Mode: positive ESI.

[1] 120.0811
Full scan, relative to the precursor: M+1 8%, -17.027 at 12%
m/z=103.054 intensity=1.000 annotation=C8H7+ loss of NH3
m/z=104.060 intensity=0.142
m/z=109.029 intensity=0.050
m/z=114.925 intensity=0.022
m/z=116.150 intensity=0.076
m/z=117.059 intensity=0.034
m/z=118.066 intensity=0.082
m/z=120.079 intensity=0.435
Result: Ion formula C8H10N+; adduct and structure open. Estimated probability 1.00. RT 1.8 min. CE 15.

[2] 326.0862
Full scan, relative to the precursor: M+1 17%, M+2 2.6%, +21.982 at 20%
m/z=122.060 intensity=0.217 annotation=C7H8NO+
m/z=132.045 intensity=0.067 annotation=C8H6NO+ loss of C6H10O7
m/z=133.029 intensity=0.078 annotation=C8H5O2+ loss of C6H11NO6
m/z=150.055 intensity=1.000 annotation=C8H8NO2+ loss of C6H8O6
m/z=151.059 intensity=0.087
Result: C14H16NO8+; most likely C14H15NO8 as [M+H]+. No structure assigned. Estimated probability 0.92. RT 1.3 min. CE 15.

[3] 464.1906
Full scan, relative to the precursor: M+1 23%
m/z=115.055 intensity=0.072 annotation=C9H7+
m/z=137.060 intensity=0.164 annotation=C8H9O2+
m/z=143.049 intensity=0.048 annotation=C10H7O+
m/z=160.052 intensity=0.056
m/z=161.059 intensity=0.028
m/z=171.045 intensity=0.083 annotation=C11H7O2+
m/z=175.076 intensity=0.051 annotation=C11H11O2+
m/z=188.048 intensity=0.052
m/z=203.070 intensity=1.000 annotation=C12H11O3+
m/z=204.074 intensity=0.125
m/z=288.160 intensity=0.549 annotation=C17H22NO3+ loss of C6H8O6
m/z=289.163 intensity=0.131
m/z=290.174 intensity=0.033
m/z=464.192 intensity=0.059 annotation=C23H30NO9+ (precursor)
Result: C23H30NO9+; most likely C23H29NO9 as [M+H]+. No structure assigned. Estimated probability 0.95. RT 5.9 min. CE 15.
Candidates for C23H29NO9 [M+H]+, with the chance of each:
COc1cc(C=CC=CC(=O)N2CCCCC2)ccc1OC1OC(C(=O)O)C(O)C(O)C1O (in silico) (21%)
COc1ccc(C=CC=CC(=O)N2CCCCC2)cc1OC1OC(C(=O)O)C(O)C(O)C1O (in silico) (3%)
something else (76%)

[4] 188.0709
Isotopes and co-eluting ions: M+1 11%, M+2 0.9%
m/z=116.050 intensity=0.542 annotation=C8H6N+ loss of C3H4O2
m/z=117.054 intensity=0.098
m/z=144.045 intensity=1.000 annotation=C9H6NO+ loss of C2H4O
m/z=145.048 intensity=0.078
m/z=162.055 intensity=0.270 annotation=C9H8NO2+ loss of C2H2
Result: Ion formula C11H10NO2+; adduct and structure open. Estimated probability 0.96. RT 2.1 min. CE 15.

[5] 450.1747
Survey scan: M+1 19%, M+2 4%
m/z=112.077 intensity=0.087 annotation=C6H10NO+
m/z=115.056 intensity=0.180 annotation=C9H7+
m/z=123.046 intensity=0.120 annotation=C7H7O2+
m/z=161.057 intensity=0.094
m/z=171.041 intensity=0.074
m/z=189.054 intensity=0.745 annotation=C11H9O3+
m/z=190.056 intensity=0.148
m/z=250.059 intensity=0.065
m/z=274.144 intensity=1.000 annotation=C16H20NO3+ loss of C6H8O6
m/z=275.145 intensity=0.089
m/z=275.151 intensity=0.066
m/z=276.156 intensity=0.359
m/z=290.183 intensity=0.124
m/z=450.178 intensity=0.128 annotation=C22H28NO9+ (precursor)
Result: C22H28NO9+; most likely C22H27NO9 as [M+H]+. No structure assigned. Estimated probability 0.93. RT 5.3 min. CE 15.
Candidates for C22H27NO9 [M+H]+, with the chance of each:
O=C(O)C1OC(Oc2cc(C=CC=CC(=O)N3CCCCC3)ccc2O)C(O)C(O)C1O (17%)
O=C(O)C1OC(Oc2ccc(C=CC=CC(=O)N3CCCCC3)cc2O)C(O)C(O)C1O (in silico) (6%)
something else (77%)

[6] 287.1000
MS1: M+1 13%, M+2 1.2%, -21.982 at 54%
m/z=106.026 intensity=0.023 annotation=C4H5NNaO+ loss of C9H11NO3
m/z=112.117 intensity=0.019
m/z=121.991 intensity=0.019
m/z=123.053 intensity=0.131 annotation=C4H8N2NaO+ loss of C9H8O3
m/z=127.153 intensity=0.020
m/z=151.048 intensity=0.152 annotation=C5H8N2NaO2+ loss of C8H8O2
m/z=152.032 intensity=0.131 annotation=C5H7NNaO3+ loss of C8H9NO
m/z=169.059 intensity=0.023 annotation=C5H10N2NaO3+ loss of C8H6O
m/z=170.057 intensity=0.022 annotation=C9H9NNaO+ loss of C4H7NO3
m/z=242.078 intensity=0.195 annotation=C12H13NNaO3+ loss of CH3NO
m/z=268.251 intensity=0.024
m/z=270.074 intensity=0.378 annotation=C13H13NNaO4+ loss of NH3
m/z=271.075 intensity=0.093
m/z=287.100 intensity=1.000 annotation=C13H16N2NaO4+ (precursor)
Result: C13H16N2O4, seen as [M+Na]+; assigned to Phenylacetylglutamine, NC(=O)CCC(NC(=O)Cc1ccccc1)C(=O)O. Estimated probability 0.90. RT 2.3 min. CE 15.
Candidates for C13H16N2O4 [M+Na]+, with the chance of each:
Phenylacetylglutamine, NC(=O)CCC(NC(=O)Cc1ccccc1)C(=O)O (90%)
something else (10%)

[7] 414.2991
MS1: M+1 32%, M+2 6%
m/z=105.070 intensity=0.520 annotation=C8H9+
m/z=107.085 intensity=0.414 annotation=C8H11+
m/z=119.085 intensity=0.514 annotation=C9H11+
m/z=121.100 intensity=0.356 annotation=C9H13+
m/z=131.087 intensity=0.413 annotation=C10H11+
m/z=133.101 intensity=0.533 annotation=C10H13+
m/z=145.102 intensity=0.512 annotation=C11H13+
m/z=147.118 intensity=0.342 annotation=C11H15+
m/z=159.118 intensity=0.499 annotation=C12H15+
m/z=201.166 intensity=0.511
m/z=215.178 intensity=0.495 annotation=C16H23+ loss of C10H17NO3
m/z=321.257 intensity=0.645 annotation=C24H33+ loss of C2H7NO3
m/z=339.269 intensity=0.811 annotation=C24H35O+ loss of C2H5NO2
m/z=414.299 intensity=1.000 annotation=C26H40NO3+ (precursor)
Result: Ion formula C26H40NO3+; adduct and structure open. Estimated probability 1.00. RT 7.2 min. CE 15.

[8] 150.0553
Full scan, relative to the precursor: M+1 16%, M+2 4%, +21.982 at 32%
m/z=105.054 intensity=0.056
m/z=108.045 intensity=1.000 annotation=C6H6NO+ loss of C2H2O
m/z=109.053 intensity=0.205
m/z=110.061 intensity=0.303
m/z=119.977 intensity=0.095
m/z=120.042 intensity=0.046
m/z=122.023 intensity=0.056 annotation=C6H4NO2+ loss of C2H4
m/z=122.059 intensity=0.081 annotation=C7H8NO+ loss of CO
m/z=135.056 intensity=0.034
m/z=136.041 intensity=0.722 annotation=C7H6NO2+ loss of CH2
m/z=150.054 intensity=0.093 annotation=C8H8NO2+ (precursor)
Result: Ion formula C8H8NO2+; adduct and structure open. Estimated probability 0.94. RT 1.4 min. CE 15.

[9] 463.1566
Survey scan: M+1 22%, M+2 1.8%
m/z=117.034 intensity=0.036
m/z=117.069 intensity=0.022
m/z=220.112 intensity=0.024
m/z=265.127 intensity=0.025
m/z=287.125 intensity=0.921 annotation=C15H20NaO4+ loss of C6H8O6
m/z=288.060 intensity=0.021
m/z=288.130 intensity=0.123
m/z=289.134 intensity=0.041
m/z=294.803 intensity=0.020
m/z=308.194 intensity=0.020
m/z=378.089 intensity=0.021
m/z=429.072 intensity=0.023
m/z=432.704 intensity=0.023
m/z=463.156 intensity=1.000 annotation=C21H28NaO10+ (precursor)
Result: C21H28NaO10+; most likely C21H28O10 as [M+Na]+. No structure assigned. Estimated probability 0.92. RT 5.6 min. CE 15.
Candidates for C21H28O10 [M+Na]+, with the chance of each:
gamma-CEHC glucuronide, Cc1c(OC2OC(C(=O)O)C(O)C(O)C2O)cc2c(c1C)OC(C)(CCC(=O)O)CC2 (44%)
something else (56%)

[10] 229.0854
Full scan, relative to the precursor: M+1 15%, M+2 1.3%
m/z=110.065 intensity=0.135
m/z=135.085 intensity=0.078
m/z=139.054 intensity=0.142 annotation=C11H7+ loss of C3H6O3
m/z=140.062 intensity=0.140
m/z=144.078 intensity=0.093
m/z=148.086 intensity=0.135
m/z=151.039 intensity=1.000 annotation=C8H7O3+ loss of C6H6
m/z=156.883 intensity=0.088
m/z=166.892 intensity=0.095
m/z=168.055 intensity=0.100
m/z=169.863 intensity=0.100
m/z=177.131 intensity=0.112
m/z=197.122 intensity=0.075
m/z=203.759 intensity=0.112
Result: Ion formula C14H13O3+; adduct and structure open. Estimated probability 0.97. RT 8.2 min. CE 15.

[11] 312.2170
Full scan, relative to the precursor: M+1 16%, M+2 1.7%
m/z=105.070 intensity=0.073 annotation=C8H9+
m/z=106.072 intensity=0.027
m/z=123.117 intensity=1.000 annotation=C9H15+ loss of C8H15NO4
m/z=124.120 intensity=0.081
m/z=133.101 intensity=0.042 annotation=C10H13+ loss of C7H17NO4
m/z=144.102 intensity=0.184 annotation=C7H14NO2+ loss of C10H16O2
m/z=151.112 intensity=0.140 annotation=C10H15O+ loss of C7H15NO3
m/z=151.116 intensity=0.044
m/z=152.120 intensity=0.029
m/z=155.086 intensity=0.030
m/z=253.139 intensity=0.075
m/z=253.144 intensity=0.244 annotation=C14H21O4+ loss of C3H9N
m/z=254.146 intensity=0.030
m/z=312.216 intensity=0.785 annotation=C17H30NO4+ (precursor)
Result: Ion formula C17H30NO4+; adduct and structure open. Estimated probability 0.93. RT 6.2 min. CE 15.
Candidates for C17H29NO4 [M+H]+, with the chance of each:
CC(C)=CCCC(C)=CC(=O)OC(CC(=O)[O-])C[N+](C)(C)C (23%)
something else (77%)

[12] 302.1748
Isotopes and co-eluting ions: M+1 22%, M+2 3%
m/z=115.054 intensity=0.915 annotation=C9H7+ loss of C9H17NO3
m/z=116.058 intensity=0.059
m/z=123.044 intensity=0.063 annotation=C7H7O2+ loss of C11H17NO
m/z=124.051 intensity=0.050
m/z=127.054 intensity=0.051 annotation=C10H7+ loss of C8H17NO3
m/z=131.085 intensity=0.053 annotation=C10H11+ loss of C8H13NO3
m/z=135.043 intensity=0.065 annotation=C8H7O2+ loss of C10H17NO
m/z=143.049 intensity=0.302 annotation=C10H7O+ loss of C8H17NO2
m/z=159.044 intensity=0.065 annotation=C10H7O2+ loss of C8H17NO
m/z=171.044 intensity=0.189 annotation=C11H7O2+ loss of C7H17NO
m/z=180.100 intensity=0.048
m/z=201.055 intensity=1.000 annotation=C12H9O3+ loss of C6H15N
m/z=252.780 intensity=0.462
m/z=265.311 intensity=0.053
Result: Ion formula C18H24NO3+; adduct and structure open. Estimated probability 0.98. RT 6.5 min. CE 15.

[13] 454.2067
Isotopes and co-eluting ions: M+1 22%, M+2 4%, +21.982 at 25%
m/z=103.054 intensity=0.022
m/z=112.076 intensity=0.024
m/z=131.050 intensity=0.044 annotation=C9H7O+
m/z=149.060 intensity=0.046 annotation=C9H9O2+
m/z=168.139 intensity=0.078 annotation=C10H18NO+
m/z=193.086 intensity=0.033
m/z=260.165 intensity=0.033
m/z=278.175 intensity=1.000 annotation=C16H24NO3+ loss of C6H8O6
m/z=279.178 intensity=0.174
m/z=280.181 intensity=0.020
Result: C22H32NO9+; most likely C22H31NO9 as [M+H]+. No structure assigned. Likely class: Organooxygen compounds. Estimated probability 0.96. RT 5.9 min. CE 15.
Candidates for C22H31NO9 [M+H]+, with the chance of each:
O=C(O)C1OC(Oc2cc(CCCCC(=O)N3CCCCC3)ccc2O)C(O)C(O)C1O (in silico) (8%)
O=C(O)C1OC(Oc2ccc(CCCCC(=O)N3CCCCC3)cc2O)C(O)C(O)C1O (in silico) (8%)
something else (84%)

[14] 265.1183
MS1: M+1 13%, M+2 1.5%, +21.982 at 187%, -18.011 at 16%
m/z=129.066 intensity=0.065 annotation=C5H9N2O2+ loss of C8H8O2
m/z=130.050 intensity=1.000 annotation=C5H8NO3+ from *C(CCC(N)=O)C(=O)O
m/z=131.054 intensity=0.068
m/z=136.076 intensity=0.133 annotation=C8H10NO+ from *NC(=O)Cc1ccccc1
m/z=147.077 intensity=0.034
Result: C13H16N2O4, seen as [M+H]+; assigned to Phenylacetylglutamine, NC(=O)CCC(NC(=O)Cc1ccccc1)C(=O)O. Estimated probability 0.94. RT 2.4 min. CE 15.
Candidates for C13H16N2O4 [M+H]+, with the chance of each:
Phenylacetylglutamine, NC(=O)CCC(NC(=O)Cc1ccccc1)C(=O)O (94%)
something else (6%)

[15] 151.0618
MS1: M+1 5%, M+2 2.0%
m/z=104.049 intensity=0.053
m/z=110.035 intensity=0.930 annotation=C4H4N3O+ loss of C2H3N
m/z=111.022 intensity=0.090
m/z=111.032 intensity=0.070
m/z=117.057 intensity=0.050
m/z=119.037 intensity=0.046 annotation=C5H3N4+ loss of CH4O
m/z=120.094 intensity=0.088
m/z=122.061 intensity=0.055
m/z=132.042 intensity=0.088
m/z=133.054 intensity=0.127
m/z=138.166 intensity=0.068
m/z=139.993 intensity=0.072
m/z=145.068 intensity=0.081
m/z=151.061 intensity=1.000 annotation=C6H7N4O+ (precursor)
Result: Ion formula C6H7N4O+; adduct and structure open. Estimated probability 0.94. RT 1.8 min. CE 15.

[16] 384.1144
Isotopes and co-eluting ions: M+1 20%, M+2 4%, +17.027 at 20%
m/z=110.071 intensity=0.384
m/z=136.062 intensity=0.353 annotation=C5H6N5+
m/z=148.062 intensity=0.169 annotation=C6H6N5+
m/z=156.077 intensity=0.337
m/z=162.078 intensity=0.559 annotation=C7H8N5+
m/z=164.082 intensity=0.217
m/z=188.057 intensity=0.259 annotation=C8H6N5O+ loss of C6H12O7
m/z=192.053 intensity=0.222 annotation=C7H6N5O2+ loss of C7H12O6
m/z=206.067 intensity=0.177
m/z=207.085 intensity=0.087
m/z=234.062 intensity=0.200
m/z=252.073 intensity=1.000 annotation=C9H10N5O4+ loss of C5H8O4
m/z=253.067 intensity=0.073
m/z=253.095 intensity=0.106
Result: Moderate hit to S-N6-succinyladenosine, O=C(O)CC(Nc1ncnc2c1ncn2C1OC(CO)C(O)C1O)C(=O)O; C14H17N5O8 as [M+H]+. The formula is firmer than the structure. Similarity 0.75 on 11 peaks. RT 1.9 min. CE 15.

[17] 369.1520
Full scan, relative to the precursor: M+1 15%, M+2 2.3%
m/z=163.000 intensity=0.017
m/z=181.011 intensity=0.026 annotation=C6H6NaO5+ loss of C10H20O3
m/z=193.120 intensity=0.652 annotation=C10H18NaO2+ loss of C6H8O6
m/z=194.122 intensity=0.054
m/z=199.021 intensity=0.096 annotation=C6H8NaO6+ loss of C10H18O2
m/z=217.032 intensity=0.035 annotation=C6H10NaO7+ loss of C10H16O
m/z=235.130 intensity=0.016
m/z=369.151 intensity=1.000 annotation=C16H26NaO8+ (precursor)
Result: C16H26NaO8+; most likely C16H26O8 as [M+Na]+. No structure assigned. Estimated probability 0.95. RT 4.5 min. CE 15.

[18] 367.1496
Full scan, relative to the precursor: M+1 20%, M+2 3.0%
m/z=129.070 intensity=0.283 annotation=C10H9+
m/z=130.065 intensity=0.418 annotation=C9H8N+
m/z=144.081 intensity=0.704 annotation=C10H10N+
m/z=154.066 intensity=0.237
m/z=156.082 intensity=1.000 annotation=C11H10N+
m/z=157.084 intensity=0.233
m/z=168.082 intensity=0.410 annotation=C12H10N+ loss of C5H13NO7
m/z=170.060 intensity=0.797 annotation=C11H8NO+ loss of C6H15NO6
m/z=182.061 intensity=0.483 annotation=C12H8NO+ loss of C5H15NO6
m/z=184.076 intensity=0.769 annotation=C12H10NO+ loss of C5H13NO6
m/z=188.070 intensity=0.358 annotation=C11H10NO2+ loss of C6H13NO5
m/z=202.086 intensity=0.462 annotation=C12H12NO2+ loss of C5H11NO5
m/z=229.098 intensity=0.330 annotation=C13H13N2O2+ loss of C4H10O5
m/z=230.082 intensity=0.599 annotation=C13H12NO3+ loss of C4H11NO4
Result: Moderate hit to 1-beta-D-Glucopyranosyl-L-tryptophan, NC(Cc1cn(C2OC(CO)C(O)C(O)C2O)c2ccccc12)C(=O)O; C17H22N2O7 as [M+H]+. The formula is firmer than the structure. RT 1.8 min. CE 15.

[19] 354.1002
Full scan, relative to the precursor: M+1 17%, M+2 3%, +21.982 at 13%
m/z=105.070 intensity=0.087 annotation=C8H9+
m/z=115.055 intensity=0.399 annotation=C9H7+
m/z=123.044 intensity=0.189 annotation=C7H7O2+
m/z=133.065 intensity=0.176 annotation=C9H9O+
m/z=143.049 intensity=0.168 annotation=C10H7O+
m/z=147.044 intensity=0.212 annotation=C9H7O2+
m/z=152.106 intensity=0.081 annotation=C9H14NO+
m/z=161.059 intensity=0.214 annotation=C10H9O2+ loss of C6H11NO4S
m/z=171.045 intensity=0.163 annotation=C11H7O2+ loss of C5H13NO4S
m/z=189.055 intensity=1.000 annotation=C11H9O3+ loss of C5H11NO3S
m/z=190.059 intensity=0.161
m/z=274.143 intensity=0.768 annotation=C16H20NO3+ loss of SO3
m/z=275.146 intensity=0.107
m/z=278.175 intensity=0.224
Result: C16H20NO6S+; most likely C16H19NO6S as [M+H]+. No structure assigned. Estimated probability 0.91. RT 6.4 min. CE 15.
Candidates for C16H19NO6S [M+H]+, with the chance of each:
O=C(C=CC=Cc1ccc(O)c(OS(=O)(=O)O)c1)N1CCCCC1 (in silico) (10%)
O=C(C=CC=Cc1ccc(OS(=O)(=O)O)c(O)c1)N1CCCCC1 (in silico) (8%)
something else (82%)

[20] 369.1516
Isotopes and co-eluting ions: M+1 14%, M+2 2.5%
m/z=178.024 intensity=0.014
m/z=181.012 intensity=0.035
m/z=193.120 intensity=0.643 annotation=C10H18NaO2+ loss of C6H8O6
m/z=194.122 intensity=0.085
m/z=199.020 intensity=0.087
m/z=206.063 intensity=0.021
m/z=217.028 intensity=0.023
m/z=217.034 intensity=0.029
m/z=235.131 intensity=0.018
m/z=271.074 intensity=0.064
m/z=311.788 intensity=0.025
m/z=314.097 intensity=0.016
m/z=369.151 intensity=1.000 annotation=C16H26NaO8+ (precursor)
Result: C16H26NaO8+; most likely C16H26O8 as [M+Na]+. No structure assigned. Estimated probability 0.90. RT 4.8 min. CE 15.

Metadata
Mass spectrometer: Waters SYNAPT G2-S
